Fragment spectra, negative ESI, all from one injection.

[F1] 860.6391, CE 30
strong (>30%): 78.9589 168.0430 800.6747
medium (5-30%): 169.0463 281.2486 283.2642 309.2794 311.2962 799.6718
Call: Ion C47H91NO10P-, likely [M+HCOO]- of C46H90NO8P; structure open. Likely class: Glycerophospholipids. Confidence 0.96. It comes off at 21.2 min.
Fragment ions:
78.9589: O3P-
168.0430: C4H11NO4P-
281.2486: C18H33O2-
283.2642: C18H35O2-
309.2794: C20H37O2-
311.2962: C20H39O2-

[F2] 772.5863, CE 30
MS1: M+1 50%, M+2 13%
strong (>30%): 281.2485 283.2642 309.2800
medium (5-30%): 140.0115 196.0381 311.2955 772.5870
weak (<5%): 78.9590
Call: Fragments are those of a phosphatidylethanolamine. Mass fits PE 38:1, C43H84NO8P, as [M-H]-. It comes off at 21.1 min.
Fragment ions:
140.0115: C2H7NO4P-
196.0381: C5H11NO5P-
281.2485: C18H33O2-
283.2642: C18H35O2-
309.2800: C20H37O2-
311.2955: C20H39O2-
772.5870: C43H83NO8P- precursor

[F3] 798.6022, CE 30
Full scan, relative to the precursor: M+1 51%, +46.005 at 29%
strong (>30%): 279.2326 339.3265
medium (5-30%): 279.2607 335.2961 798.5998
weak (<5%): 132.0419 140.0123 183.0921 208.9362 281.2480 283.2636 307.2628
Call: PE 18:2_22:0, C45H86NO8P, [M-H]-; phosphatidylethanolamine by its class-specific fragments. Chain lengths come from the fragments; sn-positions and double-bond positions are open. It comes off at 21.4 min.
Fragment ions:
279.2326: C18H31O2-
281.2480: C18H33O2-
283.2636: C18H35O2-
335.2961: C22H39O2-
339.3265: C22H43O2-
798.5998: C45H85NO8P- precursor

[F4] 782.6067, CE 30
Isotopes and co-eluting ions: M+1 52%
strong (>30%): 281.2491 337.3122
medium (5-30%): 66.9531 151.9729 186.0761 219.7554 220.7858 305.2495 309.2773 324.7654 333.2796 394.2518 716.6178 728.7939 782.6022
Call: Ion C45H85NO7P-, likely [M-H]- of C45H86NO7P; structure open. Confidence 0.95. It comes off at 21.6 min.
Fragment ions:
186.0761: C8H12NO4-
281.2491: C18H33O2-
333.2796: C22H37O2-
394.2518: C22H37NO3P-
782.6022: C45H85NO7P- precursor

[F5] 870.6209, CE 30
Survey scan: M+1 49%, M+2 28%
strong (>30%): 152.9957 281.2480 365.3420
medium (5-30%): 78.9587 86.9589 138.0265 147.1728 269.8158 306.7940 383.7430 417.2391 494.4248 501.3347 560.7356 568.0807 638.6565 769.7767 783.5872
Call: Level 3: PS 18:1_24:1 | C48H90NO10P | [M-H]-. It comes off at 20.8 min.
Fragment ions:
78.9587: O3P-
152.9957: C3H6O5P-
281.2480: C18H33O2-
365.3420: C24H45O2-
501.3347: C27H50O6P-

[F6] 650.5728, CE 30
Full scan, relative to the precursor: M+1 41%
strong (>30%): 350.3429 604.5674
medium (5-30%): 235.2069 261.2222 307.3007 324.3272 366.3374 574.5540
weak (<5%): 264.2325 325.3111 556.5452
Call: Composition C40H76NO5-; not identified further. Confidence 1.00. It comes off at 21.2 min.
Fragment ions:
235.2069: C16H27O-
261.2222: C18H29O-
307.3007: C21H39O-
324.3272: C21H42NO-
350.3429: C23H44NO-
366.3374: C23H44NO2-
556.5452: C38H70NO- (loss of C2H6O4)
604.5674: C39H74NO3- (loss of CH2O2)

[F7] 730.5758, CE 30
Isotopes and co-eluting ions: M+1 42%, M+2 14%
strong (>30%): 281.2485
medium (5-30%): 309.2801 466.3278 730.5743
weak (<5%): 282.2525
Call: Ion C41H81NO7P-, likely [M-H]- of C41H82NO7P; structure open. Likely class: Glycerophospholipids. Confidence 0.99. It comes off at 21.0 min.
Fragment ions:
281.2485: C18H33O2-
309.2801: C20H37O2-
730.5743: C41H81NO7P- precursor

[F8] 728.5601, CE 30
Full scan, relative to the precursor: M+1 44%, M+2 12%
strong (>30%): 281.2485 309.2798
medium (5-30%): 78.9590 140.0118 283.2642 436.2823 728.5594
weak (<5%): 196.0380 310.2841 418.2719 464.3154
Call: Composition C41H79NO7P-; not identified further. Likely class: Glycerophospholipids. Confidence 1.00. It comes off at 20.7 min.
Fragment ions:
78.9590: O3P-
140.0118: C2H7NO4P-
196.0380: C5H11NO5P-
281.2485: C18H33O2-
283.2642: C18H35O2-
309.2798: C20H37O2-
436.2823: C21H43NO6P-
464.3154: C23H47NO6P-
728.5594: C41H79NO7P- precursor

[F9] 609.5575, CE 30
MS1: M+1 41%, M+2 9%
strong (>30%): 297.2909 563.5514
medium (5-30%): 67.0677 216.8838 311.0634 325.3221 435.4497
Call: Composition C37H73N2O4-; not identified further. Likely class: Fatty Acyls. Confidence 1.00. It comes off at 21.2 min.
Fragment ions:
297.2909: C18H37N2O-
325.3221: C20H41N2O-
563.5514: C36H71N2O2- (loss of CH2O2)

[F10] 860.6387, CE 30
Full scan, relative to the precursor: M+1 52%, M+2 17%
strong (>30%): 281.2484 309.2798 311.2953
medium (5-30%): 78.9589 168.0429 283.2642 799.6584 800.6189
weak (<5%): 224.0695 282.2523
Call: Head-group and chain ions give phosphatidylcholine: PC 18:1_20:0, C46H90NO8P, [M+HCOO]-. It comes off at 20.8 min.
Fragment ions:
78.9589: O3P-
168.0429: C4H11NO4P-
281.2484: C18H33O2-
283.2642: C18H35O2-
309.2798: C20H37O2-
311.2953: C20H39O2-
800.6189: C45H87NO8P- (loss of C2H4O2)

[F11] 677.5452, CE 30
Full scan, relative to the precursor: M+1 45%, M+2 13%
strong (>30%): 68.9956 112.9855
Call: Composition C38H74N2NaO6-; not identified further. This ion alone may not settle the call. Confidence 0.93. It comes off at 21.1 min.
Fragment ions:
68.9956: CH2NaO2-
112.9855: C2H2NaO4-

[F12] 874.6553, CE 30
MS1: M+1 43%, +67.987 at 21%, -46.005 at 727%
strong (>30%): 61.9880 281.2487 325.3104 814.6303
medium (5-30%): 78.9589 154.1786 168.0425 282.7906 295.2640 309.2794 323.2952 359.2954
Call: PC 18:1_21:0, C47H92NO8P, [M+HCOO]-; phosphatidylcholine by its class-specific fragments. Chain lengths come from the fragments; sn-positions and double-bond positions are open. It comes off at 21.3 min.
Fragment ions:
78.9589: O3P-
168.0425: C4H11NO4P-
281.2487: C18H33O2-
295.2640: C19H35O2-
309.2794: C20H37O2-
323.2952: C21H39O2-
325.3104: C21H41O2-
359.2954: C24H39O2-
814.6303: C46H89NO8P- (loss of C2H4O2)

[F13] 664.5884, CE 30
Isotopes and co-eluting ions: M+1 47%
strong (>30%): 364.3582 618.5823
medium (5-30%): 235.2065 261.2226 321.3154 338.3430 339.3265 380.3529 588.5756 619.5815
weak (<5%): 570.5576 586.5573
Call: Composition C41H78NO5-; not identified further. Likely class: Fatty Acyls. Confidence 1.00. It comes off at 21.6 min.
Fragment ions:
235.2065: C16H27O-
261.2226: C18H29O-
321.3154: C22H41O-
338.3430: C22H44NO-
339.3265: C22H43O2-
364.3582: C24H46NO-
380.3529: C24H46NO2-
586.5573: C39H72NO2- (loss of C2H6O3)
618.5823: C40H76NO3- (loss of CH2O2)

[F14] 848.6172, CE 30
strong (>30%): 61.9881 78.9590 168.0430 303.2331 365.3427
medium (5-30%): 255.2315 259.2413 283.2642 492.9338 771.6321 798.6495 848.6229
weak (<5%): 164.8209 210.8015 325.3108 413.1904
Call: Composition C49H87NO8P-; not identified further. Likely class: Glycerophospholipids. Confidence 0.94. It comes off at 21.1 min.
Fragment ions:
78.9590: O3P-
168.0430: C4H11NO4P-
283.2642: C18H35O2-
303.2331: C20H31O2-
325.3108: C21H41O2-
365.3427: C24H45O2-
848.6229: C49H87NO8P- precursor

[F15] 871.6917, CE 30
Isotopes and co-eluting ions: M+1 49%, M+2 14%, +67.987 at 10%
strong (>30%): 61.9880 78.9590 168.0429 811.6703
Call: Fragments are those of a sphingomyelin. Mass fits SM 43:2;O2, C48H95N2O6P, as [M+HCOO]-. It comes off at 21.2 min.
Fragment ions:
78.9590: O3P-
168.0429: C4H11NO4P-
811.6703: C47H92N2O6P- (loss of C2H4O2)

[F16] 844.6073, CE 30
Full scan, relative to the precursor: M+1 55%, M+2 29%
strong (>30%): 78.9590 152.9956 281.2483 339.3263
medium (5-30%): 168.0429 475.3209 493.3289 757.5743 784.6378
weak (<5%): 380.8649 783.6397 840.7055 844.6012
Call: Head-group and chain ions give phosphatidylserine: PS 18:1_22:0, C46H88NO10P, [M-H]-. It comes off at 21.0 min.
Fragment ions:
78.9590: O3P-
152.9956: C3H6O5P-
168.0429: C4H11NO4P-
281.2483: C18H33O2-
339.3263: C22H43O2-
493.3289: C25H50O7P-
757.5743: C43H82O8P- (loss of C3H5NO2)
844.6012: C46H87NO10P- precursor

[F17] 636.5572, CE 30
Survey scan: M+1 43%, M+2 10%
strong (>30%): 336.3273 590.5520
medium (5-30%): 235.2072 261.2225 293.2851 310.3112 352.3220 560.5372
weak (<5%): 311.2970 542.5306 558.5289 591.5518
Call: Composition C39H74NO5-; not identified further. Likely class: Fatty Acyls. Confidence 1.00. It comes off at 20.7 min.
Fragment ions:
235.2072: C16H27O-
261.2225: C18H29O-
293.2851: C20H37O-
310.3112: C20H40NO-
336.3273: C22H42NO-
352.3220: C22H42NO2-
590.5520: C38H72NO3- (loss of CH2O2)

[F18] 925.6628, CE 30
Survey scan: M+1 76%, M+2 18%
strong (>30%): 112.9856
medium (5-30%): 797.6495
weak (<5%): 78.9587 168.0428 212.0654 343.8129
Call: Composition C49H95N2NaO10P-; not identified further. This ion alone may not settle the call. Confidence 0.93. It comes off at 20.9 min.
Fragment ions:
112.9856: C2H2NaO4-

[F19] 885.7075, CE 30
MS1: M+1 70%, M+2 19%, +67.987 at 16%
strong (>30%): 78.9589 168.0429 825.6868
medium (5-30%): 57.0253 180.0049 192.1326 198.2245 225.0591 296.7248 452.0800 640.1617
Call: [M+HCOO]- of SM 44:2;O2, C49H97N2O6P (rule-based lipid annotation). It comes off at 21.6 min.
Fragment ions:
78.9589: O3P-
168.0429: C4H11NO4P-
825.6868: C48H94N2O6P- (loss of C2H4O2)

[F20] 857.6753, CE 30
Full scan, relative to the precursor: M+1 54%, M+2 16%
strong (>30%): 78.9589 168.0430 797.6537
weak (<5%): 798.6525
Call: sphingomyelin; SM 42:2;O2; C47H93N2O6P; [M+HCOO]-. Sum composition; the individual chains are not resolved. It comes off at 20.8 min.
Fragment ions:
78.9589: O3P-
168.0430: C4H11NO4P-
797.6537: C46H90N2O6P- (loss of C2H4O2)

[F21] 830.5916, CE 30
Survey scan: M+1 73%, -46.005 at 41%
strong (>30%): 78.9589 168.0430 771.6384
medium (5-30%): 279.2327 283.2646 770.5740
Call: PC 18:0_18:2, C44H84NO8P, [M+HCOO]-; phosphatidylcholine by its class-specific fragments. It comes off at 20.8 min.
Fragment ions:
78.9589: O3P-
168.0430: C4H11NO4P-
279.2327: C18H31O2-
283.2646: C18H35O2-

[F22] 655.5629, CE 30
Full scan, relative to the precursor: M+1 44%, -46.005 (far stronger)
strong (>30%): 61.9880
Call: Composition C38H75N2O6-; not identified further. This ion alone may not settle the call. Confidence 0.95. It comes off at 21.4 min.

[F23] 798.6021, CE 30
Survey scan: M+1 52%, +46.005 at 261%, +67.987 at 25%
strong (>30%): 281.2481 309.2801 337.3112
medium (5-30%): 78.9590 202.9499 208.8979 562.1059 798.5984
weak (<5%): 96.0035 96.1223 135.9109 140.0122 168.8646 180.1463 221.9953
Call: Level 3: PE 40:2 | C45H86NO8P | [M-H]-. It comes off at 21.0 min.
Fragment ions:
78.9590: O3P-
140.0122: C2H7NO4P-
221.9953: C9H5NO4P-
281.2481: C18H33O2-
309.2801: C20H37O2-
337.3112: C22H41O2-
798.5984: C45H85NO8P- precursor

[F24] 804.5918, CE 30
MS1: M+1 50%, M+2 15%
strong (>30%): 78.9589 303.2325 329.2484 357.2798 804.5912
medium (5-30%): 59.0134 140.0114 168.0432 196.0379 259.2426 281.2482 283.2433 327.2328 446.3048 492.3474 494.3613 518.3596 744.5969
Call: Ion C47H83NO7P-, likely [M-H]- of C47H84NO7P; structure open. Likely class: Glycerophospholipids. Confidence 0.96. It comes off at 20.7 min.
Fragment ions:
59.0134: C2H3O2-
78.9589: O3P-
140.0114: C2H7NO4P-
168.0432: C4H11NO4P-
196.0379: C5H11NO5P-
259.2426: C19H31-
281.2482: C18H33O2-
283.2433: C21H31-
303.2325: C20H31O2-
327.2328: C22H31O2-
329.2484: C22H33O2-
357.2798: C24H37O2-
446.3048: C23H45NO5P-
494.3613: C25H53NO6P-
518.3596: C27H53NO6P-
804.5912: C47H83NO7P- precursor

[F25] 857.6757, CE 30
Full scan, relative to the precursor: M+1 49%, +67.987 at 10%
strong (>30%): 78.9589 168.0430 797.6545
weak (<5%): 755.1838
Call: Fragments are those of a sphingomyelin. Mass fits SM 42:2;O2, C47H93N2O6P, as [M+HCOO]-. It comes off at 21.5 min.
Fragment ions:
78.9589: O3P-
168.0430: C4H11NO4P-
797.6545: C46H90N2O6P- (loss of C2H4O2)

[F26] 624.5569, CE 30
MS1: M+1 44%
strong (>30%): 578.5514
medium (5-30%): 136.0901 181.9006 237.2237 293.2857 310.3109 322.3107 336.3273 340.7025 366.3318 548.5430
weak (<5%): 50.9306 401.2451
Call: Composition C38H74NO5-; not identified further. Likely class: Sphingolipids. Confidence 1.00. It comes off at 21.2 min.
Fragment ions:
293.2857: C20H37O-
310.3109: C20H40NO-
322.3107: C21H40NO-
336.3273: C22H42NO-
578.5514: C37H72NO3- (loss of CH2O2)

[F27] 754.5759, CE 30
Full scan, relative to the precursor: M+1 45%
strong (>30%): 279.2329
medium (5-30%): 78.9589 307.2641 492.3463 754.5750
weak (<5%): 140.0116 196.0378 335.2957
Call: Lipid PE O-38:3 (C43H82NO7P, [M-H]-); chains and positions are not fixed. Confidence 0.90. It comes off at 21.0 min.
Fragment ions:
78.9589: O3P-
279.2329: C18H31O2-
307.2641: C20H35O2-
492.3463: C25H51NO6P-
754.5750: C43H81NO7P- precursor

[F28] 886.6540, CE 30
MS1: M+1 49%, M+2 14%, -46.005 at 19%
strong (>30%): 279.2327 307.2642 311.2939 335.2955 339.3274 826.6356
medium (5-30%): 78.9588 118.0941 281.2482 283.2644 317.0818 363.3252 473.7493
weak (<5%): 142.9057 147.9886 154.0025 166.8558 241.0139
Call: Lipid: PC 40:2 (C48H92NO8P, [M+HCOO]-). Sum composition; the individual chains are not resolved. It comes off at 20.9 min.
Fragment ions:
78.9588: O3P-
147.9886: C3H2NO6-
279.2327: C18H31O2-
281.2482: C18H33O2-
283.2644: C18H35O2-
307.2642: C20H35O2-
335.2955: C22H39O2-
339.3274: C22H43O2-

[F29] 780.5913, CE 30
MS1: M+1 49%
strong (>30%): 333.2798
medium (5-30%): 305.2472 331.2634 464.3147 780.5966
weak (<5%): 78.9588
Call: Ion C45H83NO7P-, likely [M-H]- of C45H84NO7P; structure open. Likely class: Glycerophospholipids. Confidence 0.96. It comes off at 21.3 min.
Fragment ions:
331.2634: C22H35O2-
333.2798: C22H37O2-
464.3147: C23H47NO6P-
780.5966: C45H83NO7P- precursor

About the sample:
Instrument: Thermo Q Exactive Orbitrap
Preparation in this study: Heart tissue (15 mg) extracted with 90% isopropanol, dried, reconstituted in acetonitrile/isopropanol/water with Splash Lipidomix standards. C18 reversed-phase UHPLC, Q Exactive Orbitrap, data-dependent MS/MS, positive and negative mode in separate runs.
Run type: pooled QC
Method: negative mode
Sample: chromatography: Reversed phase; Imtakt Cadenza CD-C18 (150 x 2.1mm, 3um); genotype: CHCHD10 S55L Het; treatment: Control Diet
Title: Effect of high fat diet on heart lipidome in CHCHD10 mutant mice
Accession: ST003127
